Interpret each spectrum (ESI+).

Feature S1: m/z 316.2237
ion at 245.1874, 5 C12H25N2O3+;
ion at 185.1283, 15 C9H17N2O2+;
ion at 157.1328, 70 C8H17N2O+;
ion at 132.1016, 5 C6H14NO2+;
ion at 86.0973, 100 C5H12N+;
ion at 69.0724, 10
Interpretation: C15H30N3O4+; most likely C15H29N3O4 as [M+H]+. No structure assigned. Estimated probability 0.96. RT 9.7 min.

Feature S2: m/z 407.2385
ion at 371.1879, 3;
ion at 204.1245, 64 C9H18NO4+;
ion at 186.1128, 15 C9H16NO3+;
ion at 158.1180, 100 C8H16NO2+;
ion at 132.1021, 8 C6H14NO2+;
ion at 86.0983, 36
Interpretation: C18H35N2O8+; most likely C9H17NO4 as [2M+H]+. No structure assigned. Another ion of the same compound would help confirm this. Estimated probability 0.91. RT 9.7 min.

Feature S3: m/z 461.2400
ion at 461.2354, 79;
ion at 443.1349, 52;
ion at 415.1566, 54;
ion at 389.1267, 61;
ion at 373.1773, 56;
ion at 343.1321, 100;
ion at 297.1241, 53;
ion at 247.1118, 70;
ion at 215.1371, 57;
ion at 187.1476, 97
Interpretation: Unassigned. RT 9.7 min.

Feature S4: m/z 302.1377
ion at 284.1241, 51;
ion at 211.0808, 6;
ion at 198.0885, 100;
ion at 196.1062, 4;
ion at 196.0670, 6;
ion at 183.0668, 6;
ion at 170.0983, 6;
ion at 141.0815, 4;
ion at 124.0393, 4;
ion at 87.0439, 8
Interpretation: No annotation. RT 9.8 min.

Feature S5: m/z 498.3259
ion at 383.2684, 55;
ion at 355.2642, 18 C22H33N3O+•;
ion at 312.2275, 77 C16H30N3O3+;
ion at 286.1777, 13;
ion at 213.1600, 100 C11H21N2O2+;
ion at 187.1059, 16;
ion at 185.1653, 88 C10H21N2O+;
ion at 116.0708, 32 C5H10NO2+;
ion at 86.0979, 18;
ion at 72.0832, 19
Interpretation: C24H44N5O6+; most likely C24H43N5O6 as [M+H]+. No structure assigned. Estimated probability 0.99. RT 9.8 min.

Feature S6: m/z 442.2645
ion at 442.2672, 17 C20H36N5O6+ (precursor);
ion at 327.1972, 25;
ion at 229.1509, 22;
ion at 228.1340, 21 C10H18N3O3+;
ion at 214.1182, 100 C9H16N3O3+;
ion at 200.1395, 12 C9H18N3O2+;
ion at 197.0903, 19;
ion at 169.0955, 20 C6H11N5O+•;
ion at 86.0978, 11;
ion at 72.0830, 21
Interpretation: C20H36N5O6+; most likely C20H35N5O6 as [M+H]+. No structure assigned. Estimated probability 0.96. RT 9.6 min.

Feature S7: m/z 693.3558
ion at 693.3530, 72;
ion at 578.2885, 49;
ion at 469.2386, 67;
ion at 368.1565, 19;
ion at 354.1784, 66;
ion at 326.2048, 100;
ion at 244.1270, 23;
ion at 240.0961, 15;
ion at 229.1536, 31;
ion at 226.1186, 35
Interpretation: Unassigned. RT 9.6 min.

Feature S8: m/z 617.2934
ion at 617.2900, 100 C29H41N6O9+ (precursor);
ion at 392.1823, 9 C19H26N3O6+;
ion at 374.1726, 6;
ion at 355.1614, 54 C15H23N4O6+;
ion at 263.1366, 24;
ion at 258.1106, 5;
ion at 226.1188, 28 C10H16N3O3+;
ion at 198.1245, 8 C9H16N3O2+;
ion at 166.0859, 7 C9H12NO2+;
ion at 70.0676, 8
Interpretation: C29H41N6O9+; most likely C29H40N6O9 as [M+H]+. No structure assigned. Estimated probability 0.97. RT 9.6 min.
Ranked candidates for C29H40N6O9 [M+H]+: 0.17 NC(=O)CCC(NC(=O)C1CCCN1)C(=O)NC(CCC(=O)O)C(=O)N1CCCC1C(=O)NC(Cc1ccccc1)C(=O)O (in silico) | 0.83 something else

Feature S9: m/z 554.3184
ion at 554.3182, 85 C26H44N5O8+ (precursor);
ion at 358.2007, 29 C21H28NO4+;
ion at 310.2126, 40 C16H28N3O3+;
ion at 265.1881, 3;
ion at 245.1135, 100 C10H17N2O5+;
ion at 211.1448, 11 C11H19N2O2+;
ion at 197.1277, 52 C10H17N2O2+;
ion at 183.1477, 8;
ion at 169.1342, 53 C9H17N2O+;
ion at 70.0675, 22
Interpretation: C26H44N5O8+; most likely C26H43N5O8 as [M+H]+. No structure assigned. Likely class: Polypeptides. Estimated probability 1.00. RT 9.6 min.

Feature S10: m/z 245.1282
ion at 228.1037, 33 C14H14NO2+;
ion at 216.1013, 42 C13H14NO2+;
ion at 182.0981, 24;
ion at 170.0967, 100 C12H12N+;
ion at 168.0799, 98 C12H10N+;
ion at 167.0725, 48 C12H9N+•;
ion at 155.0734, 19 C11H9N+•;
ion at 154.0647, 30 C11H8N+;
ion at 143.0778, 18;
ion at 128.0615, 17 C10H8+•
Interpretation: Ion formula C14H17N2O2+; adduct and structure open. Estimated probability 1.00. RT 9.6 min.

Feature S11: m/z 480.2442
ion at 462.2231, 2;
ion at 309.1473, 2;
ion at 292.1269, 4;
ion at 274.1183, 2;
ion at 241.1541, 100 C12H21N2O3+;
ion at 167.0797, 2;
ion at 144.1008, 34;
ion at 129.0644, 6;
ion at 84.0456, 4;
ion at 70.0673, 16
Interpretation: C22H34N5O7+; most likely C22H33N5O7 as [M+H]+. No structure assigned. Estimated probability 0.91. RT 9.6 min.

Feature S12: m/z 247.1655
ion at 175.0672, 5;
ion at 173.1277, 51 C8H17N2O2+;
ion at 160.1341, 35 C8H18NO2+;
ion at 140.9906, 5;
ion at 128.1085, 18;
ion at 87.0590, 7;
ion at 86.0975, 100 C5H12N+;
ion at 69.0730, 16;
ion at 60.0465, 35;
ion at 57.0582, 7
Interpretation: C11H23N2O4+; most likely C11H22N2O4 as [M+H]+. No structure assigned. Estimated probability 0.98. RT 9.7 min.
Ranked candidates for C11H22N2O4 [M+H]+: 0.19 CCOC(=O)C(NC(=O)C(N)CO)C(C)CC (in silico) | 0.81 something else

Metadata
Source given for the study: vinegar
Mass spectrometer: Agilent 5977B,  TripleTOF5600
Material: commercial vinegar
Data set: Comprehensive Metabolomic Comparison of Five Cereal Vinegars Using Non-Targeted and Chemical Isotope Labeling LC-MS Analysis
Tags: GC-MS, LC-MS
